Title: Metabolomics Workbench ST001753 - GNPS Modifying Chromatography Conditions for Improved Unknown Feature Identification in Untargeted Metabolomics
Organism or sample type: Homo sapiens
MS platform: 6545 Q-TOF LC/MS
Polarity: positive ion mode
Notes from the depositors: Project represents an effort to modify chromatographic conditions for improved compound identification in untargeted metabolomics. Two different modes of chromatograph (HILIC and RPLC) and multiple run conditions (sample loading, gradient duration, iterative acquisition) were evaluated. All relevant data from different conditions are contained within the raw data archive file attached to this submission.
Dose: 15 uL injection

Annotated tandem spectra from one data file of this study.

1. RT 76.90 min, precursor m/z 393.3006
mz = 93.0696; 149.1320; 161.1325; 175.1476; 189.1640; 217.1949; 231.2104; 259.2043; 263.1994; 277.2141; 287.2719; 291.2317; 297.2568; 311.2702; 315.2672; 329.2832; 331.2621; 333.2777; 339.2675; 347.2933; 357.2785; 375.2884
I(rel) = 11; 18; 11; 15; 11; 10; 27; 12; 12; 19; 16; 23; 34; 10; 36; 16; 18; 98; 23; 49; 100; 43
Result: Ion formula C24H41O4+; adduct and structure open.
Fragment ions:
93.0696: C7H9+
149.1320: C11H17+
161.1325: C12H17+
175.1476: C13H19+
189.1640: C14H21+
217.1949: C16H25+
231.2104: C17H27+
259.2043: C18H27O+
263.1994: C17H27O2+
291.2317: C19H31O2+
297.2568: C22H33+
315.2672: C22H35O+
329.2832: C23H37O+
331.2621: C22H35O2+
333.2777: C22H37O2+
339.2675: C24H35O+
347.2933: C23H39O2+
357.2785: C24H37O2+
375.2884: C24H39O3+

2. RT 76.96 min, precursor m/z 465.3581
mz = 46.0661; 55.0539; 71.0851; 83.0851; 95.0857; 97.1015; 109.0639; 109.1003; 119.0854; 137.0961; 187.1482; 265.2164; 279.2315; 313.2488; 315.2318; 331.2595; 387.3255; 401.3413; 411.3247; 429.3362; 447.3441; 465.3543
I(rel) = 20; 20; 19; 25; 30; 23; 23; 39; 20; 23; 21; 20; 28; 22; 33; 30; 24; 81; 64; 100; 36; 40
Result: Ion formula C28H49O5+; adduct and structure open.
Fragment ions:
55.0539: C4H7+
71.0851: C5H11+
83.0851: C6H11+
95.0857: C7H11+
97.1015: C7H13+
109.0639: C7H9O+
109.1003: C8H13+
119.0854: C9H11+
137.0961: C9H13O+
187.1482: C14H19+
265.2164: C17H29O2+
279.2315: C18H31O2+
387.3255: C26H43O2+
401.3413: C27H45O2+
411.3247: C28H43O2+
429.3362: C28H45O3+
465.3543: C28H49O5+ (precursor)

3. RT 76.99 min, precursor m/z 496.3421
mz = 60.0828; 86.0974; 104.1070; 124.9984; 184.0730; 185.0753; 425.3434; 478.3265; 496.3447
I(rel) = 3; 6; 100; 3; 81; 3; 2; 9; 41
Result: lysophosphatidylcholine; LPC 16:0; C24H50NO7P; [M+H]+.
Fragment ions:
104.1070: C5H14NO+
184.0730: C5H15NO4P+
496.3447: C24H51NO7P+ (precursor)

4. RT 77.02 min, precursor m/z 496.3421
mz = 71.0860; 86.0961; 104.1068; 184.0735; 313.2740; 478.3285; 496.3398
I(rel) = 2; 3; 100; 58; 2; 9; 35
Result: Lipid: LPC 16:0 (C24H50NO7P, [M+H]+).
Fragment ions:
104.1068: C5H14NO+
184.0735: C5H15NO4P+
478.3285: C24H49NO6P+
496.3398: C24H51NO7P+ (precursor)

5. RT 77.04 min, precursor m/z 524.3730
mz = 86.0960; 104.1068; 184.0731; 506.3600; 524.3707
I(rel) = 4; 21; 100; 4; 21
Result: lysophosphatidylcholine; LPC 18:0; C26H54NO7P; [M+H]+. Branching and the place of the chain on the backbone are not determined.
Fragment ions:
86.0960: C5H12N+
104.1068: C5H14NO+
184.0731: C5H15NO4P+
506.3600: C26H53NO6P+
524.3707: C26H55NO7P+ (precursor)

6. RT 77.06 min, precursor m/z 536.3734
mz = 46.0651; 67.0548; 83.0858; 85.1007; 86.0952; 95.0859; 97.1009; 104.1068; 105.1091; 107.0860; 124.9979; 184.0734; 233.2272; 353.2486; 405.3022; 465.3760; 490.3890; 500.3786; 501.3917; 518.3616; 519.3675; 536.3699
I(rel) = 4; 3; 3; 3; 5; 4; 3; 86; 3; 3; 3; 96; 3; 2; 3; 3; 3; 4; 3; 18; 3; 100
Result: Fragments are those of a lysophosphatidylcholine. Mass fits LPC 19:1, C27H54NO7P, as [M+H]+.
Fragment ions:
46.0651: C2H8N+
95.0859: C7H11+
104.1068: C5H14NO+
184.0734: C5H15NO4P+
536.3699: C27H55NO7P+ (precursor)

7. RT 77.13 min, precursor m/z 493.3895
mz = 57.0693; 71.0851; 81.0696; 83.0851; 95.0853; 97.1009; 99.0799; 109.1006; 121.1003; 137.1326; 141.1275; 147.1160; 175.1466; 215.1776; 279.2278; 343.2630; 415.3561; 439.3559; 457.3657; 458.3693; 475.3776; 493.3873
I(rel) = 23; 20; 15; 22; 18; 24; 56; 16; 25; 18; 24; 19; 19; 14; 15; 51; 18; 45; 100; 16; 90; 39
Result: Ion formula C30H53O5+; adduct and structure open.
Fragment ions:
57.0693: C4H9+
71.0851: C5H11+
81.0696: C6H9+
83.0851: C6H11+
95.0853: C7H11+
97.1009: C7H13+
99.0799: C6H11O+
109.1006: C8H13+
121.1003: C9H13+
137.1326: C10H17+
141.1275: C9H17O+
147.1160: C11H15+
415.3561: C28H47O2+
439.3559: C30H47O2+
457.3657: C30H49O3+
475.3776: C30H51O4+
493.3873: C30H53O5+ (precursor)

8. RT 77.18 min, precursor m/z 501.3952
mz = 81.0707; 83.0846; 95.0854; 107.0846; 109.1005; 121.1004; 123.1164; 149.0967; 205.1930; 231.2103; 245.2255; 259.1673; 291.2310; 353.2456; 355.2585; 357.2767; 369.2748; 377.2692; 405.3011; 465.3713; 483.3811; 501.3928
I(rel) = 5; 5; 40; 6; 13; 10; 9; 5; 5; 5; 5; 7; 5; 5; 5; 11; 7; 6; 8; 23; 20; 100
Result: Ion formula C32H53O4+; adduct and structure open.
Fragment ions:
81.0707: C6H9+
83.0846: C6H11+
95.0854: C7H11+
107.0846: C8H11+
109.1005: C8H13+
121.1004: C9H13+
123.1164: C9H15+
149.0967: C10H13O+
231.2103: C17H27+
245.2255: C18H29+
291.2310: C19H31O2+
377.2692: C23H37O4+
465.3713: C32H49O2+
501.3928: C32H53O4+ (precursor)
